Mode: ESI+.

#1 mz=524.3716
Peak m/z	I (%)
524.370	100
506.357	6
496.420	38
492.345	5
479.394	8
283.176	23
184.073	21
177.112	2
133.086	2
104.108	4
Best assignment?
lysophosphatidylcholine; LPC 18:0; C26H54NO7P; [M+H]+. Elutes at 2.4 min.
Fragment ions: 184.073 C5H15NO4P+ | 492.345 C25H51NO6P+ | 506.357 C26H53NO6P+ | 524.370 C26H55NO7P+ precursor

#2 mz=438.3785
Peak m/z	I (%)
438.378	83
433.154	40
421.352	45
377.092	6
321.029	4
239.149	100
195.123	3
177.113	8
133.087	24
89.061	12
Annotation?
Likely formula C23H48O6 ([M+NH4]+, ion C23H52NO6+). Confidence 0.98. Elutes at 2.1 min.
Fragment ions: 239.149 C10H23O6+ | 421.352 C23H49O6+ | 438.378 C23H52NO6+ precursor
Ranked candidates for C23H48O6 [M+NH4]+: 2-[2-[2-[2-(2-tridecoxyethoxy)ethoxy]ethoxy]ethoxy]ethanol, CCCCCCCCCCCCCOCCOCCOCCOCCOCCO: 0.16 | CCCCCCCCCCCC(C)OCCOCCOCCOCCOCCO (in silico): 0.06 | not listed: 0.78

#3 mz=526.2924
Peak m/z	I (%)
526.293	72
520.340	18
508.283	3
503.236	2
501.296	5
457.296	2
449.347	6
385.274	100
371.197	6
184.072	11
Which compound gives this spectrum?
The ion is C27H45NO7P+. Likely class: Glycerophospholipids. Confidence 1.00. Elutes at 1.2 min.
Fragment ions: 184.072 C9H12O4+• | 371.197 C19H32O5P+ | 385.274 C25H37O3+ | 526.293 C27H45NO7P+ precursor

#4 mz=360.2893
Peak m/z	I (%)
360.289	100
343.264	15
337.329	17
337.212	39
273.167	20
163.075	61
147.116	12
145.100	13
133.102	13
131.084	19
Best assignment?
The ion is C23H38NO2+. Confidence 0.96. Elutes at 3.7 min.
Fragment ions: 147.116 C11H15+ | 163.075 C10H11O2+ | 343.264 C23H35O2+ | 360.289 C23H38NO2+ precursor
Ranked candidates for C23H37NO2 [M+H]+: CC(=O)C1C(N(C)C)CC2C3CC=C4CC(O)CCC4(C)C3CCC21C: 0.14 | CCC1OC(=O)C2CC3CCCCC3C(C=CC3CCCC(C)N3C)C12: 0.06 | Kurchaline, CC=C1C(O)CC2C3CC=C4CC(N(C)C)C(O)CC4(C)C3CCC12C: 0.04 | not listed: 0.76

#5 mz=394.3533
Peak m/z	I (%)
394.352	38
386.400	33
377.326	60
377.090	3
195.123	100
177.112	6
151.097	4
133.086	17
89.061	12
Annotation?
Likely formula C21H44O5 ([M+NH4]+, ion C21H48NO5+). Confidence 0.94. Elutes at 2.1 min.
Fragment ions: 151.097 C6H15O4+ | 195.123 C8H19O5+ | 377.326 C21H45O5+ | 394.352 C21H48NO5+ precursor
Ranked candidates for C21H44O5 [M+NH4]+: 2-[2-[2-(2-tridecoxyethoxy)ethoxy]ethoxy]ethanol, CCCCCCCCCCCCCOCCOCCOCCOCCO: 0.26 | 2-[2-[2-[2-(11-methyldodecoxy)ethoxy]ethoxy]ethoxy]ethanol, CC(C)CCCCCCCCCCOCCOCCOCCOCCO: 0.03 | not listed: 0.71

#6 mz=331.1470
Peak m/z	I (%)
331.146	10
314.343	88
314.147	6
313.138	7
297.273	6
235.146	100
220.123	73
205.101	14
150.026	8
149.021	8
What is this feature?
No annotation. Elutes at 1.8 min.

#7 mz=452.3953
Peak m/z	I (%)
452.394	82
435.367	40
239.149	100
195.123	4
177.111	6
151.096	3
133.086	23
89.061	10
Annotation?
Likely formula C24H50O6 ([M+NH4]+, ion C24H54NO6+). Likely class: Organooxygen compounds. Confidence 0.98. Elutes at 2.5 min.
Fragment ions: 239.149 C10H23O6+ | 435.367 C24H51O6+ | 452.394 C24H54NO6+ precursor
Ranked candidates for C24H50O6 [M+NH4]+: CCCCCCCCCCCCCCOCCOCCOCCOCCOCCO: 0.43 | CCCCCCCCCCCCC(C)OCCOCCOCCOCCOCCO (in silico): 0.05 | not listed: 0.52

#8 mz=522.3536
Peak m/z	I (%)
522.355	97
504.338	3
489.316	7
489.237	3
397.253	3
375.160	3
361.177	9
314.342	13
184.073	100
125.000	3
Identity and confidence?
The ion is C26H53NO7P+. Confidence 0.98. Elutes at 1.5 min.
Fragment ions: 184.073 C5H15NO4P+ | 314.342 C20H44NO+ | 522.355 C26H53NO7P+ precursor

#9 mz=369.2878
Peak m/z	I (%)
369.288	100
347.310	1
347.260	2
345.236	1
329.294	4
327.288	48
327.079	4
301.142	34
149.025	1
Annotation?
Unknown. Elutes at 3.2 min.

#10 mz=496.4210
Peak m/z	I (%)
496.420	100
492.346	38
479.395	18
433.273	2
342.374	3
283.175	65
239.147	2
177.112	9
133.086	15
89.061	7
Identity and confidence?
Likely formula C26H54O7 ([M+NH4]+, ion C26H58NO7+). Likely class: Organooxygen compounds. Confidence 0.96. Elutes at 2.4 min.
Fragment ions: 283.175 C12H27O7+ | 342.374 C22H48NO+ | 479.395 C26H55O7+ | 496.420 C26H58NO7+ precursor
Ranked candidates for C26H54O7 [M+NH4]+: 3,6,9,12,15,18-Hexaoxadotriacontan-1-ol, CCCCCCCCCCCCCCOCCOCCOCCOCCOCCOCCO: 0.30 | CCCCCCCCCCCCC(C)OCCOCCOCCOCCOCCOCCO (in silico): 0.07 | not listed: 0.63

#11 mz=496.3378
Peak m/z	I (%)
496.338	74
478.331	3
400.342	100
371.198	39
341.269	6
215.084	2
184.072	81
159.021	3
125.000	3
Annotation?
The ion is C24H51NO7P+. Confidence 1.00. Elutes at 1.4 min.
Fragment ions: 184.072 C5H15NO4P+ | 341.269 C20H37O4+ | 400.342 C23H46NO4+ | 496.338 C24H51NO7P+ precursor

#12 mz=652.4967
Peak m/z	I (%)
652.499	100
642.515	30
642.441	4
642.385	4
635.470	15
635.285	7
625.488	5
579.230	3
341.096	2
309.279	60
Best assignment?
Likely formula C34H66O10 ([M+NH4]+, ion C34H70NO10+). Confidence 0.93. Elutes at 2.9 min.
Fragment ions: 309.279 C20H37O2+ | 625.488 C33H69O10+ | 635.470 C34H67O10+ | 652.499 C34H70NO10+ precursor
Ranked candidates for C34H66O10 [M+NH4]+: CCCCCCCCC=CCCCCCCCC(=O)OCCOCCOCCOCCOCCOCCOCCOCCO: 0.46 | not listed: 0.54

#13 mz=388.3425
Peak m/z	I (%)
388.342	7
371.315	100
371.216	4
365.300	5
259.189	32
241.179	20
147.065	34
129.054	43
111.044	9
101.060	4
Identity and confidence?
The ion is C22H46NO4+. Confidence 1.00. Elutes at 4.2 min.
Fragment ions: 101.060 C5H9O2+ | 111.044 C6H7O2+ | 129.054 C6H9O3+ | 147.065 C6H11O4+ | 259.189 C14H27O4+ | 371.315 C22H43O4+ | 388.342 C22H46NO4+ precursor

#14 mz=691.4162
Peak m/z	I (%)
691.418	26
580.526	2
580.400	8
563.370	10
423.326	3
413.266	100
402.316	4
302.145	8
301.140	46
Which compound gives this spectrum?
Likely formula C40H60O8 ([M+Na]+, ion C40H60NaO8+). Confidence 0.94. Elutes at 3.9 min.
Fragment ions: 301.140 C16H22NaO4+ | 413.266 C24H38NaO4+ | 691.418 C40H60NaO8+ precursor
Ranked candidates for C40H60O8 [M+Na]+: CCC(C)C(=O)c1c(O)c(CC=C(C)C)c(O)c(C(CCCCC(C)C)c2c(O)c(CC=C(C)C)c(O)c(C(O)C(C)CC)c2O)c1O (in silico): 0.12 | not listed: 0.88

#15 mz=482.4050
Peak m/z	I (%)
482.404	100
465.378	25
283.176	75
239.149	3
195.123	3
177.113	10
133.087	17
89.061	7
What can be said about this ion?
Likely formula C25H52O7 ([M+NH4]+, ion C25H56NO7+). Likely class: Organooxygen compounds. Confidence 0.94. Elutes at 2.0 min.
Fragment ions: 283.176 C12H27O7+ | 465.378 C25H53O7+ | 482.404 C25H56NO7+ precursor
Ranked candidates for C25H52O7 [M+NH4]+: CCCCCCCCCCCCCOCCOCCOCCOCCOCCOCCO: 0.22 | CCCCCCCCCCCC(C)OCCOCCOCCOCCOCCOCCO (in silico): 0.10 | not listed: 0.68

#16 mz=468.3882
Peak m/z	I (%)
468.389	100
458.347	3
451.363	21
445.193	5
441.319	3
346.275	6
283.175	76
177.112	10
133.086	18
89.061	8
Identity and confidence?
Likely formula C24H50O7 ([M+NH4]+, ion C24H54NO7+). Likely class: Organooxygen compounds. Confidence 0.97. Elutes at 1.6 min.
Fragment ions: 283.175 C12H27O7+ | 451.363 C24H51O7+ | 468.389 C24H54NO7+ precursor
Ranked candidates for C24H50O7 [M+NH4]+: Hexaethylene glycol monododecyl ether, CCCCCCCCCCCCOCCOCCOCCOCCOCCOCCO: 0.45 | CCCCCCCCCCC(C)OCCOCCOCCOCCOCCOCCO (in silico): 0.04 | CCCCCCCC(CCCC)OCCOCCOCCOCCOCCOCCO: 0.03 | not listed: 0.48

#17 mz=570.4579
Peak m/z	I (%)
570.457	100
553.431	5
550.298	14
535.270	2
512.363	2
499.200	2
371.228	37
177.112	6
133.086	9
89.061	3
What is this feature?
Likely formula C29H60O9 ([M+NH4]+, ion C29H64NO9+). Confidence 0.92. Elutes at 1.8 min.
Fragment ions: 133.086 C6H13O3+ | 177.112 C8H17O4+ | 371.228 C16H35O9+ | 553.431 C29H61O9+ | 570.457 C29H64NO9+ precursor
Ranked candidates for C29H60O9 [M+NH4]+: CCCCCCCCCCCC(C)OCCOCCOCCOCCOCCOCCOCCOCCO: 0.23 | CCCCCCCCCCCCCOCCOCCOCCOCCOCCOCCOCCOCCO: 0.06 | CCCCCCC(CCCCCC)OCCOCCOCCOCCOCCOCCOCCOCCO (in silico): 0.03 | not listed: 0.68

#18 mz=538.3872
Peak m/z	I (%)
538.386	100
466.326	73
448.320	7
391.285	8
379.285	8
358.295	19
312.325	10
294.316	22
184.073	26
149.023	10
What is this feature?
Lipid: LPC 19:0 (C27H56NO7P, [M+H]+). Branching and the place of the chain on the backbone are not determined. Elutes at 2.8 min.
Fragment ions: 149.023 C8H5O3+ | 184.073 C5H15NO4P+ | 294.316 C20H40N+ | 312.325 C20H42NO+ | 358.295 C20H40NO4+ | 391.285 C24H39O4+ | 448.320 C23H47NO5P+ | 538.386 C27H57NO7P+ precursor

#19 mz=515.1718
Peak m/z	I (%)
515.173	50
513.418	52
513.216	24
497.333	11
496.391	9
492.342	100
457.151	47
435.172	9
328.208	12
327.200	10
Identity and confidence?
Unassigned. Elutes at 1.7 min.

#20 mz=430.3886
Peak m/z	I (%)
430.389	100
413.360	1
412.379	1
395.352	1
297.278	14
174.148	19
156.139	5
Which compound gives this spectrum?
The ion is C25H52NO4+. Confidence 1.00. Elutes at 4.2 min.
Fragment ions: 156.139 C9H18NO+ | 174.148 C9H20NO2+ | 297.278 C19H37O2+ | 395.352 C25H47O3+ | 412.379 C25H50NO3+ | 413.360 C25H49O4+ | 430.389 C25H52NO4+ precursor

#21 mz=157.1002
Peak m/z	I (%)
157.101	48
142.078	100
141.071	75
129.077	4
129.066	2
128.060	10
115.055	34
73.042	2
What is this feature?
The ion is C12H13+. May be an in-source fragment. Confidence 0.97. Elutes at 1.5 min.
Fragment ions: 115.055 C9H7+ | 142.078 C11H10+• | 157.101 C12H13+ precursor

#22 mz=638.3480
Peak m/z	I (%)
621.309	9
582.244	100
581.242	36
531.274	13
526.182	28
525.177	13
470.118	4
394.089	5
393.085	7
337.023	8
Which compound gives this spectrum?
Not annotated. Elutes at 2.6 min.

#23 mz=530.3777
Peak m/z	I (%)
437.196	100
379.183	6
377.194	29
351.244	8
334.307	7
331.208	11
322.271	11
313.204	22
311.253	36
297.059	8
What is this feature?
No annotation. Elutes at 2.3 min.

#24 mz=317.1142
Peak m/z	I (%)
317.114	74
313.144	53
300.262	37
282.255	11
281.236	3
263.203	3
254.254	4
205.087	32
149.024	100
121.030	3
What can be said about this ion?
Likely formula C16H22O4 ([M+K]+, ion C16H22KO4+). Confidence 0.91. Elutes at 1.0 min.
Fragment ions: 149.024 C8H5O3+ | 205.087 C12H13O3+ | 317.114 C16H22KO4+ precursor
Ranked candidates for C16H22O4 [M+K]+: Dibutyl phthalate, CCCCOC(=O)c1ccccc1C(=O)OCCCC: 0.30 | Diisobutyl phthalate, CC(C)COC(=O)c1ccccc1C(=O)OCC(C)C: 0.07 | not listed: 0.63

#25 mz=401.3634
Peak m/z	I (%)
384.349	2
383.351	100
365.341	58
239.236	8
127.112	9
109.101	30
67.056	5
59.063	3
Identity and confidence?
Likely formula C24H48O4 ([M+H]+, ion C24H49O4+). Confidence 1.00. Elutes at 3.6 min.
Fragment ions: 109.101 C8H13+ | 127.112 C8H15O+ | 239.236 C16H31O+ | 365.341 C24H45O2+ | 383.351 C24H47O3+

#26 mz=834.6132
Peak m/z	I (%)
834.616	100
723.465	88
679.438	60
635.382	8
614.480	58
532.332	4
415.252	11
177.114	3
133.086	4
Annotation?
Unassigned. Elutes at 1.8 min.

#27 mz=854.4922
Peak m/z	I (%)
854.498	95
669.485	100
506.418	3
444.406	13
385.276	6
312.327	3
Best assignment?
Level 3: PS 42:11 | C48H72NO10P | [M+H]+. Only the total of carbons and double bonds is known. Elutes at 4.4 min.
Fragment ions: 444.406 C26H54NO4+ | 854.498 C48H73NO10P+ precursor

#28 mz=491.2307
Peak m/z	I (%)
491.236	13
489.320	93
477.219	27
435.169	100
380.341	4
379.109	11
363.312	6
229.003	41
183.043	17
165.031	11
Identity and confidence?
Not annotated. Elutes at 1.7 min.

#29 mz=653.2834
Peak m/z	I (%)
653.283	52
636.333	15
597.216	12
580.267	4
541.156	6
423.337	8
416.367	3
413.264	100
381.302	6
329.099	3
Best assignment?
No confident match or formula. Elutes at 3.7 min.

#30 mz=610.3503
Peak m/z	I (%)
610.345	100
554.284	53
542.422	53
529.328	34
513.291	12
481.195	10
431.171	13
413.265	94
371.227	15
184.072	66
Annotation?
Lipid: PC 24:6 (C32H52NO8P, [M+H]+). Sum composition; the individual chains are not resolved. Elutes at 1.3 min.
Fragment ions: 184.072 C9H12O4+• | 413.265 C19H42O7P+ | 431.171 C19H30NO8P+• | 529.328 C28H50O7P+ | 610.345 C32H53NO8P+ precursor

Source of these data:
Sample origin: Mus musculus
Run details: genotype: Abca1/Abcg1 double knockout, rod specific; time: 1 year old; material: retinal tissue
Study: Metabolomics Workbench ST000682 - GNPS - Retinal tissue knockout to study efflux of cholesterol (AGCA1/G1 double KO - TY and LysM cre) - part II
